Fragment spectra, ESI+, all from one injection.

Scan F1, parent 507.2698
ion 104.1074: 4;
ion 119.0892: 4;
ion 176.9933: 54 = C3H7NaO5P+;
ion 195.0034: 100 = C3H9NaO6P+;
ion 269.0402: 10;
ion 313.2751: 77 = C19H37O3+ loss of C3H8NaO6P;
ion 314.2760: 16;
ion 415.2218: 11 = C19H37NaO6P+ loss of C3H8O3;
ion 416.2222: 7;
ion 433.2332: 9 = C19H39NaO7P+ loss of C3H6O2;
ion 449.2587: 5;
ion 489.2599: 9 = C22H43NaO8P+ loss of H2O;
ion 507.2707: 68 = C22H45NaO9P+ precursor
Annotation: Lipid LPG 16:0 (C22H45O9P, [M+Na]+); chains and positions are not fixed. RT 7.4 min.

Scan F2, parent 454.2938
ion 98.9840: 5 = H4O4P+;
ion 155.0106: 7 = C3H8O5P+;
ion 282.2797: 19 = C18H36NO+ loss of C3H9O6P;
ion 285.2428: 22 = C17H33O3+ loss of C4H12NO4P;
ion 313.2747: 100 = C19H37O3+ loss of C2H8NO4P;
ion 314.2771: 24
Annotation: [M+H]+ of LPE 16:0, C21H44NO7P (rule-based lipid annotation). RT 6.4 min.

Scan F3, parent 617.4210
ion 109.1020: 100 = C8H13+;
ion 119.0851: 17 = C9H11+;
ion 121.1017: 28 = C9H13+;
ion 135.0804: 32 = C9H11O+;
ion 147.0810: 22 = C10H11O+;
ion 157.1024: 26 = C12H13+;
ion 159.0805: 21 = C11H11O+;
ion 159.1161: 17;
ion 161.0961: 22 = C11H13O+;
ion 167.1065: 27 = C10H15O2+;
ion 171.1183: 17;
ion 199.1479: 19 = C15H19+;
ion 225.1273: 22 = C16H17O+;
ion 540.0052: 38
Annotation: Likely formula C40H56O5 ([M+H]+, ion C40H57O5+). RT 7.5 min.
Possible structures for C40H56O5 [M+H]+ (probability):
Fucoxanthinol, CC(C=C=C1C(C)(C)CC(O)CC1(C)O)=CC=CC(C)=CC=CC=C(C)C=CC=C(C)C(=O)CC12OC1(C)CC(O)CC2(C)C: 44%
Allenicmytiloxanthin, CC(C=C=C1C(C)(C)CC(O)CC1(C)O)=CC=CC(C)=CC=CC=C(C)C=CC=C(C)C(O)=CC(=O)C1(C)CC(O)CC1(C)C: 5%
CC(C=CC=C(C)C=CC12OC1(C)CC(O)CC2(C)C)=CC=CC=C(C)C=CC=C(C=C=C1C(C)(C)CC(O)CC1(C)O)CO: 5%
other: 46%

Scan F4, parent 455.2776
ion 98.9839: 18 = H4O4P+;
ion 137.1345: 5;
ion 155.0110: 100 = C3H8O5P+;
ion 173.0228: 8;
ion 229.0471: 5 = C6H14O7P+;
ion 337.2723: 5
Annotation: Likely formula C21H43O8P ([M+H]+, ion C21H44O8P+). Likely class: Glycerophospholipids. RT 7.1 min.

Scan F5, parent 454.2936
ion 98.9845: 4 = H4O4P+;
ion 155.0110: 6 = C3H8O5P+;
ion 282.2800: 18 = C18H36NO+ loss of C3H9O6P;
ion 285.2425: 6 = C17H33O3+ loss of C4H12NO4P;
ion 313.2749: 100 = C19H37O3+ loss of C2H8NO4P;
ion 314.2786: 24
Annotation: Fragments are those of a lysophosphatidylethanolamine. Mass fits LPE 16:0, C21H44NO7P, as [M+H]+. The spectrum gives chain length, not branching or attachment site. RT 6.4 min.

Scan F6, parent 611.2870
ion 465.2299: 4 = C29H29N4O2+ loss of C6H10O4;
ion 466.2377: 5 = C31H32NO3+ loss of C4H7N3O3;
ion 494.2675: 4;
ion 495.2712: 2;
ion 537.2501: 5 = C32H33N4O4+ loss of C3H6O2;
ion 538.2574: 24 = C32H34N4O4+•;
ion 539.2628: 9;
ion 551.2659: 4 = C33H35N4O4+ loss of C2H4O2;
ion 565.2828: 8 = C34H37N4O4+ loss of CH2O2;
ion 566.2872: 4;
ion 567.2968: 29 = C34H39N4O4+ loss of CO2;
ion 568.2974: 14;
ion 569.3007: 2;
ion 611.2861: 100 = C35H39N4O6+ precursor
Annotation: Likely formula C35H38N4O6 ([M+H]+, ion C35H39N4O6+). Likely class: Tetrapyrroles and derivatives. RT 6.9 min.

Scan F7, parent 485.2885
ion 98.9855: 5;
ion 155.0099: 12 = C3H8O5P+;
ion 173.0214: 5 = C3H10O6P+;
ion 313.2746: 100 = C19H37O3+ loss of C3H9O6P;
ion 314.2773: 23
Annotation: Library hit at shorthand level: LPG 16:0 | C22H45O9P | [M+H]+. Branching and the place of the chain on the backbone are not determined. RT 7.4 min.

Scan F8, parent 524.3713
ion 86.0968: 8 = C5H12N+;
ion 104.1068: 25 = C5H14NO+;
ion 124.9994: 6 = C2H6O4P+;
ion 184.0743: 100 = C5H15NO4P+;
ion 185.0757: 9;
ion 198.9734: 7;
ion 341.3033: 8;
ion 435.1896: 5;
ion 506.3588: 9;
ion 524.3699: 24 = C26H55NO7P+ precursor
Annotation: Lipid: LPC 18:0 (C26H54NO7P, [M+H]+). Branching and the place of the chain on the backbone are not determined. RT 7.1 min.

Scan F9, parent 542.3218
ion 104.1071: 32 = C5H14NO+;
ion 146.9816: 21 = C2H5NaO4P+;
ion 184.0736: 7;
ion 337.2752: 15 = C21H37O3+;
ion 483.2489: 100 = C23H41NaO7P+ loss of C3H9N;
ion 484.2525: 25;
ion 485.2553: 5;
ion 542.3203: 16 = C26H50NNaO7P+ precursor
Annotation: Likely formula C26H50NO7P ([M+Na]+, ion C26H50NNaO7P+). RT 6.2 min.

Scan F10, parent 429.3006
ion 105.0699: 9 = C8H9+;
ion 109.1025: 11;
ion 121.1011: 18 = C9H13+;
ion 133.1019: 8 = C10H13+;
ion 145.1005: 8 = C11H13+;
ion 147.1177: 10 = C11H15+;
ion 161.1338: 11;
ion 163.1110: 9;
ion 189.1643: 9 = C14H21+;
ion 255.2110: 14 = C19H27+ loss of C8H14O4;
ion 265.1960: 9 = C20H25+ loss of C7H16O4;
ion 283.2054: 17 = C20H27O+ loss of C7H14O3;
ion 301.2167: 39 = C20H29O2+ loss of C7H12O2;
ion 429.3000: 100 = C27H41O4+ precursor
Annotation: Composition C27H41O4+; not identified further. RT 7.4 min.
Possible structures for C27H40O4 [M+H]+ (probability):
CC(=O)OC1CC2C3(C)CCCC(C)(C)C3CCC2(C)C2CC=C(C=O)C(C=O)C12C: 12%
other: 88%

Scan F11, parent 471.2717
ion 98.9843: 8 = H4O4P+;
ion 109.1002: 5;
ion 123.1175: 6 = C9H15+;
ion 155.0112: 21 = C3H8O5P+;
ion 173.0218: 5 = C3H10O6P+;
ion 299.2589: 100 = C18H35O3+ loss of C3H9O6P;
ion 300.2627: 25
Annotation: Lipid LPG 15:0 (C21H43O9P, [M+H]+); chains and positions are not fixed. RT 6.7 min.

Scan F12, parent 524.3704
ion 86.0962: 4 = C5H12N+;
ion 104.1075: 29 = C5H14NO+;
ion 124.9982: 7;
ion 184.0734: 100 = C5H15NO4P+;
ion 185.0767: 7;
ion 341.3073: 10 = C24H39N+•;
ion 483.3453: 6 = C24H52O7P+ loss of C2H3N;
ion 506.3660: 5;
ion 524.3693: 21 = C26H55NO7P+ precursor
Annotation: LPC 18:0, C26H54NO7P, [M+H]+; lysophosphatidylcholine by its class-specific fragments. RT 7.2 min.

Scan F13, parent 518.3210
ion 86.0953: 5;
ion 104.1062: 37 = C5H14NO+;
ion 125.0005: 6;
ion 146.9822: 16 = C2H5NaO4P+;
ion 184.0733: 67;
ion 313.2736: 17 = C19H37O3+;
ion 459.2475: 100 = C21H41NaO7P+ loss of C3H9N;
ion 460.2521: 25;
ion 518.3224: 11 = C24H50NNaO7P+ precursor
Annotation: Lipid LPC 16:0 (C24H50NO7P, [M+Na]+); chains and positions are not fixed. RT 6.5 min.

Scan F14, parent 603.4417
ion 121.1020: 19 = C9H13+;
ion 133.1009: 21 = C10H13+;
ion 135.1167: 16 = C10H15+;
ion 147.1179: 15 = C11H15+;
ion 151.0757: 51 = C9H11O2+;
ion 165.0908: 27 = C10H13O2+;
ion 171.1178: 19 = C13H15+;
ion 173.1334: 15 = C13H17+;
ion 189.1282: 16 = C13H17O+;
ion 203.1444: 21 = C14H19O+;
ion 207.1386: 30 = C13H19O2+;
ion 221.1534: 64 = C14H21O2+;
ion 585.4295: 27 = C40H57O3+ loss of H2O;
ion 603.4397: 100 = C40H59O4+ precursor
Annotation: Tentative composition C40H59O4+. Likely class: Prenol lipids. RT 6.9 min.

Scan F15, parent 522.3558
ion 104.1070: 19 = C5H14NO+;
ion 184.0735: 100 = C5H15NO4P+;
ion 185.0767: 8;
ion 522.3559: 13 = C26H53NO7P+ precursor
Annotation: [M+H]+ of LPC 18:1, C26H52NO7P (rule-based lipid annotation). RT 6.7 min.

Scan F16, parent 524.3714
ion 104.1078: 18 = C5H14NO+;
ion 124.9997: 5 = C2H6O4P+;
ion 184.0730: 100 = C5H15NO4P+;
ion 185.0775: 6;
ion 341.3065: 7 = C21H41O3+ loss of C5H14NO4P;
ion 506.3567: 5;
ion 524.3720: 18 = C26H55NO7P+ precursor
Annotation: lysophosphatidylcholine; LPC 18:0; C26H54NO7P; [M+H]+. RT 7.2 min.

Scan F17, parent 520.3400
ion 86.0967: 5 = C5H12N+;
ion 104.1073: 22 = C5H14NO+;
ion 125.0001: 6 = C2H6O4P+;
ion 184.0736: 100 = C5H15NO4P+;
ion 185.0764: 6;
ion 502.3282: 4 = C26H49NO6P+ loss of H2O;
ion 520.3391: 15 = C26H51NO7P+ precursor
Annotation: [M+H]+ of LPC 18:2, C26H50NO7P (rule-based lipid annotation). RT 6.2 min.

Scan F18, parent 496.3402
ion 86.0964: 5 = C5H12N+;
ion 104.1071: 23 = C5H14NO+;
ion 125.0000: 7 = C2H6O4P+;
ion 184.0736: 100 = C5H15NO4P+;
ion 185.0770: 7;
ion 313.2740: 5 = C19H37O3+ loss of C5H14NO4P;
ion 496.3395: 11 = C24H51NO7P+ precursor
Annotation: Fragments are those of a lysophosphatidylcholine. Mass fits LPC 16:0, C24H50NO7P, as [M+H]+. RT 6.5 min.

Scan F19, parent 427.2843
ion 105.0699: 7 = C8H9+;
ion 119.0855: 9 = C9H11+;
ion 133.1014: 8 = C10H13+;
ion 135.1163: 6 = C10H15+;
ion 145.1015: 6 = C11H13+;
ion 159.1166: 10 = C12H15+;
ion 161.1329: 100 = C12H17+;
ion 162.1357: 10;
ion 163.1122: 11 = C11H15O+;
ion 177.0916: 5 = C11H13O2+;
ion 253.1953: 7 = C19H25+ loss of C8H14O4;
ion 271.2071: 7 = C19H27O+ loss of C8H12O3;
ion 299.2015: 8 = C20H27O2+ loss of C7H12O2;
ion 427.2854: 28 = C27H39O4+ precursor
Annotation: Formula only (level 4): ion C27H39O4+; adduct uncertain. RT 7.3 min.

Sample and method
Species: Kyphosus
MS platform: maXis
Study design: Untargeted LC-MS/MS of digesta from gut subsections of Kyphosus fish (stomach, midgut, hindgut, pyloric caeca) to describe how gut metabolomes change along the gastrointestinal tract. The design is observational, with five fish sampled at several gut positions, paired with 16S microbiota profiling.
Run details: extract: 50% MeOH/H2O; method: polar C18, ESI positive, DDA, maXis HD; material: gut digesta; gut section: hindgut 2
Project: Fishgut Samples from Kona June 2019
